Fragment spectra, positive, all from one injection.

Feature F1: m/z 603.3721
{"x": [454.2654, 444.2788, 436.2532, 426.2724, 373.2103, 359.1918, 355.1974, 341.1827, 324.1706, 323.1708, 288.7944, 284.1602, 272.1603, 254.1501, 245.1853, 213.1234, 211.1813, 201.1236, 189.0874, 183.1126, 177.0549, 173.1283, 171.1129, 171.0769, 155.1186, 143.1180, 129.1019, 107.0699, 87.0994, 87.0556, 86.0965, 84.0810, 84.0446, 74.0601, 72.0810, 70.0653], "RelativeIntensity": [241, 43, 50, 48, 45, 45, 67, 393, 35, 211, 38, 203, 158, 230, 55, 44, 40, 209, 65, 39, 193, 318, 671, 209, 34, 781, 55, 31, 49, 39, 1000, 53, 45, 36, 320, 293], "ion": ["C21H36N5O6+ loss of C6H15NO3", "", "C20H38NO9+ loss of C7H13N5", "", "", "C15H27N4O6+", "", "C15H25N4O5+", "", "", "", "C13H22N3O4+", "C12H22N3O4+", "C12H20N3O3+", "C12H25N2O3+", "C10H17N2O3+", "", "C9H17N2O3+", "", "", "C10H9O3+", "C8H17N2O2+", "C8H15N2O2+", "C7H11N2O3+", "", "C7H15N2O+", "C6H13N2O+", "", "", "", "C5H12N+", "C5H10N+", "C4H6NO+", "", "C4H10N+", "C4H8N+"]}
Assignment: C27H51N6O9+; most likely C27H50N6O9 as [M+H]+. No structure assigned. Class: Carboxylic acids and derivatives. Estimated probability 0.92. Retention 3.1 min.

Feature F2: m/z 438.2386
{"x": [438.2391, 421.2123, 293.2058, 292.2016, 275.1734, 274.1909, 218.1178, 205.1054, 204.1020, 148.0475, 147.0441, 129.1383, 120.0809, 112.1120, 86.0966, 84.0808, 72.0810, 70.0655], "RelativeIntensity": [645, 193, 38, 404, 94, 38, 158, 54, 1000, 21, 852, 36, 32, 38, 100, 39, 146, 62], "ion": ["C25H32N3O4+ precursor", "C25H29N2O4+ loss of NH3", "", "C16H26N3O2+ loss of C9H6O2", "", "", "C13H16NO2+", "", "C12H14NO2+", "", "C9H7O2+", "", "", "", "C5H12N+", "", "C4H10N+", "C4H8N+"]}
Assignment: Ion formula C25H32N3O4+; adduct and structure open. Estimated probability 1.00. Retention 3.1 min.

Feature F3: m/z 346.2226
{"x": [346.2227, 287.1485, 269.1378, 241.1435, 204.1312, 203.1278, 185.1172, 173.1284, 167.1068, 157.1224, 149.0962, 144.1020, 139.1118, 121.1012, 111.1168, 97.1012, 97.0648, 95.0854, 93.0699, 86.0318, 85.0285, 81.0700, 69.0702, 60.0812], "RelativeIntensity": [1000, 185, 39, 46, 40, 635, 84, 23, 18, 22, 31, 63, 315, 163, 22, 22, 25, 21, 28, 18, 870, 50, 28, 223], "ion": ["C17H32NO6+ precursor", "C14H23O6+ loss of C3H9N", "C14H21O5+ loss of C3H11NO", "C13H21O4+ loss of C4H11NO2", "", "C10H19O4+ loss of C7H13NO2", "C10H17O3+ loss of C7H15NO3", "", "", "", "", "C7H14NO2+", "C9H15O+", "C9H13+", "", "", "", "", "", "", "C4H5O2+", "C6H9+", "", "C3H10N+"]}
Assignment: CAR 10:1;O2, C17H31NO6, [M+H]+; acylcarnitine by its class-specific fragments. Retention 3.1 min.

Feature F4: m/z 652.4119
{"x": [447.3473, 221.1391, 177.1123, 175.0965, 133.0860, 131.0704, 107.0703, 89.0598, 87.0442, 73.0651, 70.0654], "RelativeIntensity": [28, 22, 141, 20, 608, 33, 25, 1000, 149, 22, 24], "ion": ["", "C10H21O5+", "C8H17O4+", "C8H15O4+", "C6H13O3+", "C6H11O3+", "", "C4H9O2+", "C4H7O2+", "C4H9O+", ""]}
Assignment: Level 3: C28H58O15 | [M+NH4]+ | HO-PEG14-OH or isomer | C(O)COCCOCCOCCOCCOCCOCCOCCOCCOCCOCCOCCOCCOCCO. Retention 3.1 min.

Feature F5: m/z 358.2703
{"x": [227.1771, 204.0635, 199.1805, 177.1117, 133.0860, 129.1020, 120.0809, 102.0678, 89.0598, 87.1002, 87.0445, 86.0965, 84.0808, 80.0546, 73.0288, 72.0811, 70.0655], "RelativeIntensity": [121, 154, 376, 55, 207, 44, 68, 61, 363, 39, 46, 1000, 55, 42, 41, 75, 280], "ion": ["", "", "C11H23N2O+ loss of C7H13NO3", "", "", "C6H13N2O+", "C8H10N+", "", "", "", "C4H7O2+", "C5H12N+", "C5H10N+", "", "C3H5O2+", "C4H10N+", "C4H8N+"]}
Assignment: C18H36N3O4+; most likely C18H35N3O4 as [M+H]+. No structure assigned. Estimated probability 0.94. Retention 3.2 min.

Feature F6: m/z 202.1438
{"x": [202.1426, 184.1331, 156.1384, 132.1019, 118.0863, 86.0965, 85.0649, 72.0811, 71.0495, 57.0704, 55.0547], "RelativeIntensity": [29, 22, 195, 163, 860, 820, 266, 1000, 42, 311, 25], "ion": ["C10H20NO3+ precursor", "", "C9H18NO+ loss of CH2O2", "C6H14NO2+ loss of C4H6O", "C5H12NO2+ loss of C5H8O", "C5H12N+ loss of C5H8O3", "C5H9O+ loss of C5H11NO2", "C4H10N+ loss of C6H10O3", "C4H7O+ loss of C6H13NO2", "C4H9+ loss of C6H11NO3", ""]}
Assignment: C10H20NO3+; most likely C10H19NO3 as [M+H]+. No structure assigned. Estimated probability 0.99. Retention 3.2 min.

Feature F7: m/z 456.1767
{"x": [440.1555, 439.1497, 438.1737, 422.1410, 421.1405, 420.1555, 411.1551, 402.1465, 393.1473, 377.1493, 376.1165, 375.1358, 332.1008, 320.0954, 319.0924, 303.1341, 301.0818, 283.0708, 275.1382, 258.8442, 229.1545, 207.0770, 190.0866, 161.8855, 132.1019, 129.1027, 120.0810, 86.0966, 84.0810, 72.0812, 70.0655], "RelativeIntensity": [101, 551, 332, 32, 226, 151, 146, 34, 185, 51, 37, 30, 54, 111, 1000, 102, 494, 157, 124, 32, 37, 113, 45, 25, 39, 25, 34, 219, 37, 48, 179], "ion": ["", "C23H23N2O7+ loss of NH3", "", "", "C23H21N2O6+ loss of H2O + NH3", "C23H22N3O5+ loss of 2 H2O", "C22H23N2O6+ loss of CH3NO", "", "", "C22H21N2O4+ loss of CH5NO3", "", "", "", "", "C15H15N2O6+ loss of C8H11NO", "C16H19N2O4+ loss of C7H7NO3", "C15H13N2O5+ loss of C8H13NO2", "C15H11N2O4+ loss of C8H15NO3", "C15H19N2O3+ loss of C8H7NO4", "", "", "C10H11N2O3+", "C11H12NO2+", "", "", "", "", "C5H12N+", "", "C4H10N+", "C4H8N+"]}
Assignment: Ion formula C23H26N3O7+; adduct and structure open. Estimated probability 0.99. Retention 3.2 min.
Structure candidates for C23H25N3O7 [M+H]+, most likely first: CN(C)c1ccc(O)c2c(O)c3c(cc12)CC1C(N(C)C)C(=O)C(C(N)=O)=C(O)C1(O)C3=O: 0.12 | NC(=O)C1=C(O)C2(O)C(=O)C3=C(O)c4c(O)ccc(N5CCCC5)c4CC3CC2C(N)C1=O: 0.07 | none of these: 0.81

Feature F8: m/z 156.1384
{"x": [156.1385, 126.9552, 115.9639, 113.9638, 86.0966, 84.9598, 72.0811, 69.0702, 57.0704, 56.9655], "RelativeIntensity": [41, 29, 48, 34, 494, 39, 1000, 47, 181, 57], "ion": ["C9H18NO+ precursor", "", "", "", "C5H12N+ loss of C4H6O", "", "C4H10N+ loss of C5H8O", "C5H9+ loss of C4H9NO", "C4H9+ loss of C5H9NO", ""]}
Assignment: C9H18NO+; most likely C9H17NO as [M+H]+. No structure assigned. Estimated probability 0.92. Retention 3.2 min.

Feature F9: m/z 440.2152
{"x": [440.2160, 316.1385, 313.1548, 299.1362, 296.9687, 235.9695, 215.0790, 201.0784, 180.1011, 167.0709, 148.9670, 120.0810, 100.8745, 100.1119, 86.0967, 72.0811, 70.0654, 67.9173, 53.0555], "RelativeIntensity": [1000, 131, 70, 128, 62, 69, 96, 64, 57, 65, 53, 300, 58, 70, 479, 254, 249, 52, 48], "ion": ["C22H31N3NaO5+ precursor", "C15H21N2NaO4+•", "C18H21N2O3+ loss of C4H10NNaO2", "C15H20N2NaO3+ loss of C7H11NO2", "", "", "C10H12N2NaO2+", "C12H11NO2+•", "C10H14NO2+", "C9H11O3+", "", "C8H10N+", "", "C6H14N+", "C5H12N+", "C4H10N+", "C4H8N+", "", ""]}
Assignment: Ion formula C22H31N3NaO5+; adduct and structure open. Another ion of the same compound would help confirm this. Estimated probability 0.91. Retention 3.2 min.

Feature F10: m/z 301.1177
{"x": [301.1183, 283.1076, 256.1175, 256.0953, 255.1128, 242.1044, 241.0975, 240.0893, 238.0868, 228.1024, 227.1181, 227.0822, 210.0915, 89.0597, 86.0964, 84.0809], "RelativeIntensity": [125, 108, 43, 214, 1000, 21, 87, 89, 35, 50, 156, 85, 47, 50, 43, 37], "ion": ["C16H17N2O4+ precursor", "C16H15N2O3+ loss of H2O", "", "", "C15H15N2O2+ loss of CH2O2", "", "C14H13N2O2+ loss of C2H4O2", "", "", "C14H14NO2+ loss of C2H3NO2", "C14H15N2O+ loss of C2H2O3", "C13H11N2O2+ loss of C3H6O2", "C14H12NO+ loss of C2H5NO3", "", "", ""]}
Assignment: C16H17N2O4+; most likely C16H16N2O4 as [M+H]+. No structure assigned. Estimated probability 0.84. Retention 3.2 min.

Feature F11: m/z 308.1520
{"x": [308.1519, 291.1259, 187.1328, 164.0166, 142.1306, 141.1275, 124.1201, 123.1169, 122.0272, 113.0595, 86.0967, 83.0856, 81.0701, 70.0654, 67.0546, 55.0547], "RelativeIntensity": [68, 93, 41, 31, 40, 843, 45, 1000, 22, 21, 23, 28, 513, 27, 207, 21], "ion": ["C13H26NO5S+ precursor", "C13H23O5S+ loss of NH3", "C10H19O3+ loss of C3H7NO2S", "", "", "C9H17O+ loss of C4H9NO4S", "", "C9H15+ loss of C4H11NO5S", "", "", "", "", "C6H9+", "", "C5H7+", ""]}
Assignment: Ion formula C13H26NO5S+; adduct and structure open. Estimated probability 0.95. Retention 3.3 min.

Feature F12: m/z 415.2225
{"x": [415.2229, 267.1700, 251.1469, 250.1438, 249.1600, 238.1621, 237.1600, 237.1370, 221.1367, 220.1334, 219.1491, 199.1811, 179.0704, 149.0599, 137.0598, 133.0860, 107.0491, 89.1073, 89.0599, 86.0965, 84.0807, 72.0811, 70.0655], "RelativeIntensity": [374, 547, 78, 687, 30, 30, 681, 25, 90, 1000, 29, 22, 89, 90, 366, 54, 230, 22, 123, 223, 32, 782, 57], "ion": ["C23H31N2O5+ precursor", "C14H23N2O3+ loss of C9H8O2", "", "C14H20NO3+ loss of C9H11NO2", "", "", "C13H21N2O2+ loss of C10H10O3", "", "", "C13H18NO2+ loss of C10H13NO3", "", "", "C10H11O3+", "C9H9O2+", "C8H9O2+", "", "C7H7O+", "", "", "C5H12N+", "", "C4H10N+", "C4H8N+"]}
Assignment: C23H31N2O5+; most likely C23H30N2O5 as [M+H]+. No structure assigned. Class: Phenols. Estimated probability 1.00. Retention 3.3 min.
Structure candidates for C23H30N2O5 [M+H]+, most likely first: COc1cc(CCC(=O)NCCCCNC(=O)CCc2ccc(O)cc2)ccc1O (in silico): 0.21 | none of these: 0.79

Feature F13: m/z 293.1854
{"x": [293.1861, 233.1656, 146.1176, 121.0842, 120.0809, 86.0966], "RelativeIntensity": [47, 25, 313, 49, 1000, 199], "ion": ["C16H25N2O3+ precursor", "", "C7H16NO2+ loss of C9H9NO", "", "C8H10N+ loss of C8H15NO3", "C5H12N+"]}
Assignment: C16H25N2O3+; most likely C16H24N2O3 as [M+H]+. No structure assigned. Class: Carboxylic acids and derivatives. Estimated probability 1.00. Retention 3.3 min.
Structure candidates for C16H24N2O3 [M+H]+, most likely first: COC(=O)C(CC(C)C)NC(=O)C(N)Cc1ccccc1: 0.46 | COC(=O)C(Cc1ccccc1)NC(=O)C(N)CC(C)C: 0.07 | CCC(C)C(NC(=O)C(N)Cc1ccccc1)C(=O)OC (in silico): 0.03 | none of these: 0.44

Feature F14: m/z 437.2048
{"x": [437.2038, 419.0966, 418.1041, 401.0981, 256.1624, 255.1586, 219.1253, 153.1274, 145.1051, 144.1016, 136.0756, 133.0862, 130.0862, 120.0804, 89.0643, 89.0593, 86.0962, 86.0315, 85.0285, 84.0808, 84.0443, 73.0286, 72.0809, 70.0653, 69.0338, 60.0812, 52.9497], "RelativeIntensity": [1000, 16, 24, 19, 70, 58, 15, 66, 18, 68, 27, 19, 59, 30, 14, 70, 56, 76, 437, 18, 19, 13, 33, 57, 26, 60, 14], "ion": ["C23H30N2NaO5+ precursor", "", "", "", "", "C14H23O4+ loss of C9H7N2NaO", "", "C10H17O+", "", "C7H14NO2+", "C8H10NO+", "", "C6H12NO2+", "C8H10N+", "", "", "C5H12N+", "", "C4H5O2+", "C5H10N+", "C4H6NO+", "", "C4H10N+", "C4H8N+", "C4H5O+", "C3H10N+", ""]}
Assignment: C23H30N2NaO5+; most likely C23H30N2O5 as [M+Na]+. No structure assigned. Another ion of the same compound would help confirm this. Estimated probability 0.93. Retention 3.3 min.

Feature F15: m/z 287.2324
{"x": [269.8871, 233.1556, 184.1694, 131.0861, 113.0599, 109.1376, 107.0859, 105.0699, 95.0856, 93.0697, 88.0397, 86.0965, 85.0285, 81.0702, 70.0653, 60.0814, 59.0833], "RelativeIntensity": [45, 44, 1000, 41, 143, 36, 46, 50, 74, 87, 47, 61, 423, 55, 39, 86, 32], "ion": ["", "", "C11H22NO+ loss of C4H9NO2", "C10H11+ loss of C5H20N2O3", "C6H9O2+ loss of C9H22N2O", "", "C8H11+ loss of C7H20N2O3", "C8H9+ loss of C7H22N2O3", "C7H11+ loss of C8H20N2O3", "C7H9+ loss of C8H22N2O3", "C3H6NO2+ loss of C12H25NO", "C5H12N+", "C4H5O2+", "C6H9+", "", "C3H10N+", ""]}
Assignment: Ion formula C15H31N2O3+; adduct and structure open. Estimated probability 0.92. Retention 3.4 min.
Structure candidates for C15H30N2O3 [M+H]+, most likely first: carboxymethyl-dimethyl-[3-(octanoylamino)propyl]azanium, CCCCCCCC(=O)NCCC[N+](C)(C)CC(=O)[O-]: 0.23 | none of these: 0.77

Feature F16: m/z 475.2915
{"x": [247.1439, 230.1581, 229.1548, 219.1494, 120.0808, 72.0811, 70.0655], "RelativeIntensity": [28, 51, 1000, 101, 214, 112, 717], "ion": ["", "", "C11H21N2O3+", "C13H19N2O+", "C8H10N+", "C4H10N+", "C4H8N+"]}
Assignment: Ion formula C25H39N4O5+; adduct and structure open. Class: Polypeptides. Estimated probability 1.00. Retention 3.4 min.

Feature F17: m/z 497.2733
{"x": [497.2740, 432.3922, 385.1935, 384.1901, 288.1393, 287.1361, 287.1056, 260.2191, 251.1356, 237.1232, 198.0523, 188.0679, 165.0916, 138.0529, 120.0809, 110.0713, 86.0966, 84.0813, 84.0444, 72.0812, 70.0655], "RelativeIntensity": [1000, 12, 68, 548, 17, 297, 11, 13, 19, 23, 70, 66, 92, 97, 41, 56, 77, 13, 12, 52, 54], "ion": ["C25H38N4NaO5+ precursor", "", "", "C19H27N3NaO4+ loss of C6H11NO", "", "", "", "", "", "C12H17N2O3+", "C10H9NNaO2+", "C9H11NNaO2+", "C10H13O2+", "C5H9NNaO2+", "C8H10N+", "C5H8N3+", "C5H12N+", "", "", "C4H10N+", "C4H8N+"]}
Assignment: C25H38N4NaO5+; most likely C25H38N4O5 as [M+Na]+. No structure assigned. Class: Polypeptides. Estimated probability 0.97. Retention 3.4 min.
Structure candidates for C25H38N4O5 [M+Na]+, most likely first: CCC(C)C(NC(=O)C1CCCN1C(=O)C(Cc1ccccc1)NC(=O)C(N)C(C)C)C(=O)O (in silico): 0.07 | CC(C)CC(NC(=O)C1CCCN1C(=O)C(Cc1ccccc1)NC(=O)C(N)C(C)C)C(=O)O (in silico): 0.06 | none of these: 0.87

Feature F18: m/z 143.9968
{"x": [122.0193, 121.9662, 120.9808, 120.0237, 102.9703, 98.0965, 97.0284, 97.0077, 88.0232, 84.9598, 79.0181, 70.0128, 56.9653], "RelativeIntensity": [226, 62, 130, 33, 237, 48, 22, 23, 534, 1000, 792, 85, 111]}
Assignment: Unknown. Retention 3.4 min.

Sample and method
Sample origin: Homo sapiens
Mass spectrometer: Q Exactive
Preparation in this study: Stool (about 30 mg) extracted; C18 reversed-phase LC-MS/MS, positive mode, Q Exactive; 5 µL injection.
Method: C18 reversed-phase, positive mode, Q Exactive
Material: feces
Clinical group: inflammatory bowel disease
Study: SEED - Hyperbaric
MassIVE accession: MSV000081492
